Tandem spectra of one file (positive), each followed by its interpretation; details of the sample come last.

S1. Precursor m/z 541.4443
s (50-100%) | 153.127 [C10H17O+],205.196 [C15H25+],223.206 [C15H27O+],237.221 [C16H29O+],241.217 [C15H29O2+]
m (15-50%) | 149.132 [C11H17+],157.122 [C9H17O2+],163.148 [C12H19+],167.144 [C11H19O+],171.138 [C10H19O2+],219.211 [C16H27+],242.222,255.233 [C16H31O2+],413.340
w (0-15%) | 161.133 [C12H17+],201.164 [C15H21+],224.210,238.226
Assignment: Likely formula C32H60O6 ([M+H]+, ion C32H61O6+). Class: Fatty Acyls. Confidence 0.95. Retention 392 s.

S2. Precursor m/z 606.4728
s (50-100%) | 357.279 [C24H37O2+],399.326 [C27H43O2+]
m (15-50%) | 175.148 [C13H19+],201.164 [C15H21+],215.179 [C16H23+],339.268,358.283,400.329
w (0-15%) | 147.117 [C11H15+],149.132 [C11H17+],161.132 [C12H17+],163.148 [C12H19+],189.164 [C14H21+],195.138 [C12H19O2+],243.212,249.185 [C16H25O2+],275.200 [C18H27O2+],321.259 [C24H33+]
Assignment: Likely formula C36H60O6 ([M+NH4]+, ion C36H64NO6+). Class: Steroids and steroid derivatives. Confidence 0.96. Retention 376 s.

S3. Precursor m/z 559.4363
s (50-100%) | 411.326 [C28H43O2+]
m (15-50%) | 211.148 [C16H19+],213.165,319.240,337.253,412.329
w (0-15%) | 159.115,173.132 [C13H17+],183.116 [C14H15+],199.149 [C15H19+],201.163,209.133 [C16H17+],227.142 [C16H19O+],227.179 [C17H23+],229.159 [C16H21O+],245.154 [C16H21O2+],338.257,413.335
Assignment: The ion is C35H59O5+. Confidence 0.95. Retention 386 s.

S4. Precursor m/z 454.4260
s (50-100%) | 324.327 [C21H42NO+],342.337 [C21H44NO2+]
m (15-50%) | 343.341,454.427 [C28H56NO3+ precursor]
w (0-15%) | 153.129 [C10H17O+],282.280 [C18H36NO+],325.329
Assignment: The ion is C28H56NO3+. Confidence 0.96. Retention 377 s.

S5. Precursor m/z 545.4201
s (50-100%) | 355.263 [C24H35O2+],357.279 [C24H37O2+],397.310 [C27H41O2+],399.326 [C27H43O2+]
m (15-50%) | 147.117 [C11H15+],159.117 [C12H15+],161.133 [C12H17+],201.163 [C15H21+],213.164 [C16H21+],215.179 [C16H23+],227.179 [C17H23+],245.154 [C16H21O2+],319.243,337.253,356.267,358.283,398.315,400.330
Assignment: The ion is C34H57O5+. Class: Steroids and steroid derivatives. Confidence 0.99. Retention 374 s.

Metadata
MS platform: maXis
Study design: Synthetic mixtures of acyl esters were made by esterification with fatty acids of different chain lengths and analysed by LC-MS/MS to create reference MS/MS spectra. These spectra support reverse metabolomics searches of public data. No biological comparison is designed.
Method: LC-MS/MS, maXis Q-ToF, positive mode
Run type: standard
Material: synthetic acyl ester mixture with fatty acid C7:0
Project: Synthetic mixtures of acyl esters
MassIVE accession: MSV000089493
